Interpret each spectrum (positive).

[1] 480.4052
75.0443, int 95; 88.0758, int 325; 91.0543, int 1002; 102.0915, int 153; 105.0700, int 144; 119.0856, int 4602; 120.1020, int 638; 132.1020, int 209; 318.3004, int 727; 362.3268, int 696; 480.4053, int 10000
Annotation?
Composition C29H54NO4+; not identified further. Retention time: 633 s.
Peak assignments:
m/z 480.4053 C29H54NO4+ precursor
m/z 362.3268 C20H44NO4+
m/z 318.3004 C18H40NO3+
m/z 132.1020 C6H14NO2+
m/z 120.1020 C5H14NO2+
m/z 119.0856 C9H11+
m/z 91.0543 C7H7+
m/z 88.0758 C4H10NO+

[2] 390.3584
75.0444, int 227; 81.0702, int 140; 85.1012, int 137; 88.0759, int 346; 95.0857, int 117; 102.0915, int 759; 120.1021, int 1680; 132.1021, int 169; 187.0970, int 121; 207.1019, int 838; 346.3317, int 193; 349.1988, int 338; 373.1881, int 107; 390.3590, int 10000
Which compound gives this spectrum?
Ion C22H48NO4+, likely [M]+ of C22H48NO4; structure open. Retention time: 600 s.
Peak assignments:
m/z 390.3590 C22H48NO4+ precursor
m/z 346.3317 C20H44NO3+ (C2H4O lost)
m/z 132.1021 C6H14NO2+
m/z 120.1021 C5H14NO2+
m/z 102.0915 C5H12NO+
m/z 95.0857 C7H11+
m/z 88.0759 C4H10NO+
m/z 85.1012 C6H13+
m/z 81.0702 C6H9+
m/z 75.0444 C3H7O2+

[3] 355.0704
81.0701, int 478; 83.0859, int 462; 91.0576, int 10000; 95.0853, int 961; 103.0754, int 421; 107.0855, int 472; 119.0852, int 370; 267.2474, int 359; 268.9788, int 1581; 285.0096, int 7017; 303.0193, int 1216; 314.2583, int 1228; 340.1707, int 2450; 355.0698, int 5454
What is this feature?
Not annotated. Retention time: 672 s.

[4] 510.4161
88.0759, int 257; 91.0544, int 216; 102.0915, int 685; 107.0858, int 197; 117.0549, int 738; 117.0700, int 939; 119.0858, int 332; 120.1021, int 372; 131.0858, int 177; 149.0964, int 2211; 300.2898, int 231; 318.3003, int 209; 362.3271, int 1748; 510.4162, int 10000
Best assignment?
Composition C30H56NO5+; not identified further. Retention time: 630 s.
Peak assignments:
m/z 510.4162 C30H56NO5+ precursor
m/z 362.3271 C20H44NO4+
m/z 318.3003 C18H40NO3+
m/z 300.2898 C18H38NO2+
m/z 149.0964 C10H13O+
m/z 131.0858 C10H11+
m/z 120.1021 C5H14NO2+
m/z 119.0858 C9H11+
m/z 117.0700 C9H9+
m/z 117.0549 C5H9O3+
m/z 107.0858 C8H11+
m/z 102.0915 C5H12NO+
m/z 91.0544 C7H7+
m/z 88.0759 C4H10NO+

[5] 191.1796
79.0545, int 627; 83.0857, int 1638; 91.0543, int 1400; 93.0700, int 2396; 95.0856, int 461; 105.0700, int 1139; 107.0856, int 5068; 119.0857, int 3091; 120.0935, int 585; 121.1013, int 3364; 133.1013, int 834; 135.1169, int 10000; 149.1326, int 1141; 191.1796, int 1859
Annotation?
Composition C14H23+; not identified further. May be an in-source fragment. Retention time: 579 s.
Peak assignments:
m/z 191.1796 C14H23+ precursor
m/z 149.1326 C11H17+ (C3H6 lost)
m/z 135.1169 C10H15+ (C4H8 lost)
m/z 133.1013 C10H13+ (C4H10 lost)
m/z 121.1013 C9H13+ (C5H10 lost)
m/z 119.0857 C9H11+ (C5H12 lost)
m/z 107.0856 C8H11+ (C6H12 lost)
m/z 105.0700 C8H9+ (C6H14 lost)
m/z 95.0856 C7H11+ (C7H12 lost)
m/z 93.0700 C7H9+ (C7H14 lost)
m/z 91.0543 C7H7+
m/z 83.0857 C6H11+
m/z 79.0545 C6H7+

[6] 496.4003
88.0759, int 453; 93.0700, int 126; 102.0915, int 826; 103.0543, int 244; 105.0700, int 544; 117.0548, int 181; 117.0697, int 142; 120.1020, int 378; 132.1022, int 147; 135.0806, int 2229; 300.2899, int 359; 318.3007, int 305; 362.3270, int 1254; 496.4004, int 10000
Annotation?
Composition C29H54NO5+; not identified further. Retention time: 622 s.
Peak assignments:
m/z 496.4004 C29H54NO5+ precursor
m/z 362.3270 C20H44NO4+
m/z 318.3007 C18H40NO3+
m/z 300.2899 C18H38NO2+
m/z 135.0806 C9H11O+
m/z 132.1022 C6H14NO2+
m/z 120.1020 C5H14NO2+
m/z 117.0697 C9H9+
m/z 117.0548 C5H9O3+
m/z 105.0700 C8H9+
m/z 103.0543 C8H7+
m/z 102.0915 C5H12NO+
m/z 93.0700 C7H9+
m/z 88.0759 C4H10NO+

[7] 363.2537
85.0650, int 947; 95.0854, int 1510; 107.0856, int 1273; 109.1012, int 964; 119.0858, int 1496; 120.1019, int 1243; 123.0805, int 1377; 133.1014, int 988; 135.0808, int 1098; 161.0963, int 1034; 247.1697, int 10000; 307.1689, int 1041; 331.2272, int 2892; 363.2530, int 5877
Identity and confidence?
Composition C22H35O4+; not identified further. Retention time: 666 s.
Peak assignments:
m/z 363.2530 C22H35O4+ precursor
m/z 331.2272 C21H31O3+ (CH4O lost)
m/z 247.1697 C16H23O2+
m/z 161.0963 C11H13O+
m/z 135.0808 C9H11O+
m/z 133.1014 C10H13+
m/z 123.0805 C8H11O+
m/z 119.0858 C9H11+
m/z 109.1012 C8H13+
m/z 107.0856 C8H11+
m/z 95.0854 C7H11+
m/z 85.0650 C5H9O+

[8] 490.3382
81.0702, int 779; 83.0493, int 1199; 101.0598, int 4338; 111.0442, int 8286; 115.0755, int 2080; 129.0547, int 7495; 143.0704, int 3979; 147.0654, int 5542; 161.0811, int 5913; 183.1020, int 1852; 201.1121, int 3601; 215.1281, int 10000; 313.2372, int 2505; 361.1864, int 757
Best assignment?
Ion C25H48NO8+, likely [M+NH4]+ of C25H44O8; structure open. Retention time: 656 s.
Peak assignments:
m/z 361.1864 C17H29O8+
m/z 313.2372 C18H33O4+
m/z 215.1281 C11H19O4+
m/z 201.1121 C10H17O4+
m/z 183.1020 C10H15O3+
m/z 161.0811 C7H13O4+
m/z 147.0654 C6H11O4+
m/z 143.0704 C7H11O3+
m/z 129.0547 C6H9O3+
m/z 115.0755 C6H11O2+
m/z 111.0442 C6H7O2+
m/z 101.0598 C5H9O2+
m/z 83.0493 C5H7O+
m/z 81.0702 C6H9+

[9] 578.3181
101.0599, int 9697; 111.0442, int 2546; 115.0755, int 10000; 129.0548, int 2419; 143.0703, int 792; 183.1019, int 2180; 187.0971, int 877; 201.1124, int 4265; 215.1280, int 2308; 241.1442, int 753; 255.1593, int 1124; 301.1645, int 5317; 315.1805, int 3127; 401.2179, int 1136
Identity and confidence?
Ion C27H48NO12+, likely [M+NH4]+ of C27H44O12; structure open. Likely class: Carboxylic acids and derivatives. Retention time: 609 s.
Peak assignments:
m/z 401.2179 C20H33O8+
m/z 315.1805 C16H27O6+
m/z 301.1645 C15H25O6+
m/z 255.1593 C14H23O4+
m/z 241.1442 C13H21O4+
m/z 215.1280 C11H19O4+
m/z 201.1124 C10H17O4+
m/z 187.0971 C9H15O4+
m/z 183.1019 C10H15O3+
m/z 143.0703 C7H11O3+
m/z 129.0548 C6H9O3+
m/z 115.0755 C6H11O2+
m/z 111.0442 C6H7O2+
m/z 101.0599 C5H9O2+

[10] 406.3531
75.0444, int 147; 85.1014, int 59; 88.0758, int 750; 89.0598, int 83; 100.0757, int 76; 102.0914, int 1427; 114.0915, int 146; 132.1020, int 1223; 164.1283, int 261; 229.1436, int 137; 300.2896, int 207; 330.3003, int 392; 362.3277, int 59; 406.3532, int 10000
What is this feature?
Composition C22H48NO5+; not identified further. Retention time: 590 s.
Peak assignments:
m/z 406.3532 C22H48NO5+ precursor
m/z 362.3277 C20H44NO4+ (C2H4O lost)
m/z 330.3003 C19H40NO3+ (C3H8O2 lost)
m/z 300.2896 C18H38NO2+
m/z 164.1283 C7H18NO3+
m/z 132.1020 C6H14NO2+
m/z 114.0915 C6H12NO+
m/z 102.0914 C5H12NO+
m/z 100.0757 C5H10NO+
m/z 88.0758 C4H10NO+
m/z 85.1014 C6H13+
m/z 75.0444 C3H7O2+

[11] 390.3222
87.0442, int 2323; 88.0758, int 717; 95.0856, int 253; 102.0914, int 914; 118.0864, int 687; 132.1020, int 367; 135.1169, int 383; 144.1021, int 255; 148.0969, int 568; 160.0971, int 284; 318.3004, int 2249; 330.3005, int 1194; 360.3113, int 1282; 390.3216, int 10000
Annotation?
Composition C21H44NO5+; not identified further. Retention time: 582 s.
Peak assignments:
m/z 390.3216 C21H44NO5+ precursor
m/z 360.3113 C20H42NO4+ (CH2O lost)
m/z 330.3005 C19H40NO3+ (C2H4O2 lost)
m/z 318.3004 C18H40NO3+ (C3H4O2 lost)
m/z 160.0971 C7H14NO3+
m/z 148.0969 C6H14NO3+
m/z 144.1021 C7H14NO2+
m/z 135.1169 C10H15+
m/z 132.1020 C6H14NO2+
m/z 118.0864 C5H12NO2+
m/z 102.0914 C5H12NO+
m/z 95.0856 C7H11+
m/z 88.0758 C4H10NO+
m/z 87.0442 C4H7O2+

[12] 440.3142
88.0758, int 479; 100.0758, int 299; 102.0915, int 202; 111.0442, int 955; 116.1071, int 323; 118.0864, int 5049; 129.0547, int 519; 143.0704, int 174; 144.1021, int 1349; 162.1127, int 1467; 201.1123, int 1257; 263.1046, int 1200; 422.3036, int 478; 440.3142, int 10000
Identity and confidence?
C21H47NO6P+ fits the precursor and fragments; [M+H]+ of C21H46NO6P. Structure not assigned. Retention time: 597 s.
Peak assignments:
m/z 440.3142 C21H47NO6P+ precursor
m/z 422.3036 C21H45NO5P+ (H2O lost)
m/z 162.1127 C7H16NO3+
m/z 144.1021 C7H14NO2+
m/z 129.0547 C6H9O3+
m/z 118.0864 C5H12NO2+
m/z 116.1071 C6H14NO+
m/z 111.0442 C6H7O2+
m/z 102.0915 C5H12NO+
m/z 100.0758 C5H10NO+
m/z 88.0758 C4H10NO+

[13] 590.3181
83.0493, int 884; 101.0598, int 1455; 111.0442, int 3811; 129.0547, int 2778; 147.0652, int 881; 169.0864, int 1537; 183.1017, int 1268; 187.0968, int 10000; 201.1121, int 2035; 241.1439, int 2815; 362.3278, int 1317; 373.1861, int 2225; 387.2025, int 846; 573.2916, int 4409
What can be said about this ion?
Composition C28H48NO12+; not identified further. Retention time: 611 s.
Peak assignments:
m/z 573.2916 C28H45O12+ (NH3 lost)
m/z 387.2025 C19H31O8+
m/z 373.1861 C18H29O8+
m/z 362.3278 C20H44NO4+
m/z 241.1439 C13H21O4+
m/z 201.1121 C10H17O4+
m/z 187.0968 C9H15O4+
m/z 183.1017 C10H15O3+
m/z 169.0864 C9H13O3+
m/z 147.0652 C6H11O4+
m/z 129.0547 C6H9O3+
m/z 111.0442 C6H7O2+
m/z 101.0598 C5H9O2+
m/z 83.0493 C5H7O+

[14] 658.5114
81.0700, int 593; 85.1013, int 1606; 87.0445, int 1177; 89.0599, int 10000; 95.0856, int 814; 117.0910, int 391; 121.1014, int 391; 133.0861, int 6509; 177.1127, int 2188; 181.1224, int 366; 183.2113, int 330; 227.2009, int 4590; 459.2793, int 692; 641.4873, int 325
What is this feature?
Ion C33H72NO11+, likely [M+NH4]+ of C33H68O11; structure open. Likely class: Organooxygen compounds. Retention time: 664 s.
Structure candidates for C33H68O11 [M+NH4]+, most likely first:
0.43 C13-Alcohol-10-ethoxylate, CCCCCCCCCCCCCOCCOCCOCCOCCOCCOCCOCCOCCOCCOCCO
0.05 CC(C)CCCCCCCCCCOCCOCCOCCOCCOCCOCCOCCOCCOCCOCCO
0.52 not listed
Peak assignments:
m/z 459.2793 C20H43O11+
m/z 227.2009 C14H27O2+
m/z 177.1127 C8H17O4+
m/z 133.0861 C6H13O3+
m/z 95.0856 C7H11+
m/z 89.0599 C4H9O2+
m/z 87.0445 C4H7O2+
m/z 85.1013 C6H13+
m/z 81.0700 C6H9+

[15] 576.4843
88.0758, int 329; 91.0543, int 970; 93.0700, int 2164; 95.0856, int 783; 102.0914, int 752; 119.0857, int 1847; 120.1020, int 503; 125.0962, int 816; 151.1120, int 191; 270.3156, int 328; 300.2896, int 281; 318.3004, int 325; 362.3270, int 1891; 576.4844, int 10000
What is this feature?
Level 4: C32H66NO7+. Retention time: 630 s.
Peak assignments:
m/z 576.4844 C32H66NO7+ precursor
m/z 362.3270 C20H44NO4+
m/z 318.3004 C18H40NO3+
m/z 300.2896 C18H38NO2+
m/z 270.3156 C18H40N+
m/z 151.1120 C10H15O+
m/z 125.0962 C8H13O+
m/z 119.0857 C9H11+
m/z 95.0856 C7H11+
m/z 93.0700 C7H9+
m/z 91.0543 C7H7+

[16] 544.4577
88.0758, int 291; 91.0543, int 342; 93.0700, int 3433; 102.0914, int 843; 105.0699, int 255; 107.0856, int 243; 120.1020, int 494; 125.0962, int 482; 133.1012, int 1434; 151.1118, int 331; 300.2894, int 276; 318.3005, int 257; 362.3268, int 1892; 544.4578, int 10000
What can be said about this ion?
Ion formula probably C31H62NO6+. Retention time: 617 s.
Peak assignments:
m/z 544.4578 C31H62NO6+ precursor
m/z 362.3268 C20H44NO4+
m/z 318.3005 C18H40NO3+
m/z 300.2894 C18H38NO2+
m/z 151.1118 C10H15O+
m/z 133.1012 C10H13+
m/z 125.0962 C8H13O+
m/z 120.1020 C5H14NO2+
m/z 107.0856 C8H11+
m/z 105.0699 C8H9+
m/z 102.0914 C5H12NO+
m/z 93.0700 C7H9+
m/z 91.0543 C7H7+
m/z 88.0758 C4H10NO+

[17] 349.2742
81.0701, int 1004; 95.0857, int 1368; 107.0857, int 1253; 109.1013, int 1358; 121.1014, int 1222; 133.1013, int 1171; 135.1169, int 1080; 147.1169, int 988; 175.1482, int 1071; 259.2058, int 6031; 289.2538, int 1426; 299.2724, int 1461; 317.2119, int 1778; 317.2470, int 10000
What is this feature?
Composition C22H37O3+; not identified further. Retention time: 671 s.
Peak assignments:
m/z 317.2470 C21H33O2+ (CH4O lost)
m/z 289.2538 C20H33O+ (C2H4O2 lost)
m/z 259.2058 C18H27O+ (C4H10O2 lost)
m/z 175.1482 C13H19+
m/z 147.1169 C11H15+
m/z 135.1169 C10H15+
m/z 133.1013 C10H13+
m/z 121.1014 C9H13+
m/z 109.1013 C8H13+
m/z 107.0857 C8H11+
m/z 95.0857 C7H11+
m/z 81.0701 C6H9+

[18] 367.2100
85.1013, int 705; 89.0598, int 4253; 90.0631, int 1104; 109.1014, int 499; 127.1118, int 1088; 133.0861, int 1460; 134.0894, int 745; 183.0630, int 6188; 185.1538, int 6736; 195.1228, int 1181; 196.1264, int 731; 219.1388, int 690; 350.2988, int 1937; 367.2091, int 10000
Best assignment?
Ion C18H32NaO6+, likely [M+Na]+ of C18H32O6; structure open. Retention time: 639 s.
Peak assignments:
m/z 367.2091 C18H32NaO6+ precursor
m/z 195.1228 C8H19O5+
m/z 185.1538 C11H21O2+
m/z 183.0630 C7H12NaO4+
m/z 133.0861 C6H13O3+
m/z 127.1118 C8H15O+
m/z 109.1014 C8H13+
m/z 89.0598 C4H9O2+
m/z 85.1013 C6H13+

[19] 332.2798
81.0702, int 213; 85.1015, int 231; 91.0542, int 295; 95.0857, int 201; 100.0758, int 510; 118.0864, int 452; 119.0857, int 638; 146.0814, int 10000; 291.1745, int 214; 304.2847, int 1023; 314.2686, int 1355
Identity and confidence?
Composition C18H38NO4+; not identified further. Retention time: 618 s.
Peak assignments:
m/z 314.2686 C18H36NO3+ (H2O lost)
m/z 304.2847 C17H38NO3+ (CO lost)
m/z 146.0814 C6H12NO3+
m/z 119.0857 C9H11+
m/z 118.0864 C5H12NO2+
m/z 100.0758 C5H10NO+

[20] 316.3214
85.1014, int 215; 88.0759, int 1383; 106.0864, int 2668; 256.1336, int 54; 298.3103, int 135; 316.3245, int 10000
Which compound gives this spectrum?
No annotation. Retention time: 591 s.

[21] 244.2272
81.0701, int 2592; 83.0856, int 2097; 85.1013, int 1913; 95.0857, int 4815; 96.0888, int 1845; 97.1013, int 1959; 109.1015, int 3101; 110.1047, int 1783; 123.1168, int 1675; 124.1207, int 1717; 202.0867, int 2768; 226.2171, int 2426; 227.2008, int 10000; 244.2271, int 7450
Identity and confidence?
Ion C14H30NO2+, likely [M+H]+ of C14H29NO2; structure open. Likely class: Organonitrogen compounds. Retention time: 589 s.
Peak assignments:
m/z 244.2271 C14H30NO2+ precursor
m/z 227.2008 C14H27O2+ (NH3 lost)
m/z 226.2171 C14H28NO+ (H2O lost)
m/z 123.1168 C9H15+
m/z 109.1015 C8H13+
m/z 97.1013 C7H13+
m/z 95.0857 C7H11+
m/z 85.1013 C6H13+
m/z 83.0856 C6H11+
m/z 81.0701 C6H9+

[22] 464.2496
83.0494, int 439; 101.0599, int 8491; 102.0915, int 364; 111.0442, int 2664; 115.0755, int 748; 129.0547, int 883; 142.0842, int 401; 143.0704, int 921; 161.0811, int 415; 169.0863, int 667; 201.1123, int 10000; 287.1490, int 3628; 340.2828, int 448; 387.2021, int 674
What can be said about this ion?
Ion C21H38NO10+, likely [M+NH4]+ of C21H34O10; structure open. This ion alone may not settle the call. Retention time: 578 s.
Peak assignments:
m/z 387.2021 C19H31O8+ (C2H7NO2 lost)
m/z 287.1490 C14H23O6+
m/z 201.1123 C10H17O4+
m/z 169.0863 C9H13O3+
m/z 161.0811 C7H13O4+
m/z 143.0704 C7H11O3+
m/z 129.0547 C6H9O3+
m/z 115.0755 C6H11O2+
m/z 111.0442 C6H7O2+
m/z 101.0599 C5H9O2+
m/z 83.0494 C5H7O+

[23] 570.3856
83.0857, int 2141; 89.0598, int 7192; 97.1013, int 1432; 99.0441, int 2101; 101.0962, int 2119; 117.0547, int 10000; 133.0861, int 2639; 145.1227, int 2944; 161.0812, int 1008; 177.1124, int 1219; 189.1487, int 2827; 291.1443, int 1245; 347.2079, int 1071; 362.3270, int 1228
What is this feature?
Ion C27H56NO11+, likely [M+NH4]+ of C27H52O11; structure open. Retention time: 605 s.
Peak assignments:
m/z 362.3270 C20H44NO4+
m/z 291.1443 C13H23O7+
m/z 189.1487 C10H21O3+
m/z 177.1124 C8H17O4+
m/z 161.0812 C7H13O4+
m/z 145.1227 C8H17O2+
m/z 133.0861 C6H13O3+
m/z 117.0547 C5H9O3+
m/z 101.0962 C6H13O+
m/z 99.0441 C5H7O2+
m/z 97.1013 C7H13+
m/z 89.0598 C4H9O2+
m/z 83.0857 C6H11+

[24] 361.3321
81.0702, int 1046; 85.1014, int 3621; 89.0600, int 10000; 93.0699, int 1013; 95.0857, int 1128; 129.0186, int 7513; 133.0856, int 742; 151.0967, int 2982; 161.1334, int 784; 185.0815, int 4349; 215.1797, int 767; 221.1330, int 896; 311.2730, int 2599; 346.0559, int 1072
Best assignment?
Ion C21H45O4+, likely [M+H]+ of C21H44O4; structure open. Likely class: Organooxygen compounds. Retention time: 698 s.
Structure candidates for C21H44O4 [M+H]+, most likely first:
0.43 2-[2-(2-pentadecoxyethoxy)ethoxy]ethanol, CCCCCCCCCCCCCCCOCCOCCOCCO
0.57 not listed
Peak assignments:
m/z 161.1334 C12H17+
m/z 151.0967 C6H15O4+
m/z 95.0857 C7H11+
m/z 93.0699 C7H9+
m/z 85.1014 C6H13+
m/z 81.0702 C6H9+

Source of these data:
Source given for the study: environmental samples
Mass spectrometer: Q Exactive
Extract: solid-phase extraction (PPL)
Setting: coral reef, Moorea
Material: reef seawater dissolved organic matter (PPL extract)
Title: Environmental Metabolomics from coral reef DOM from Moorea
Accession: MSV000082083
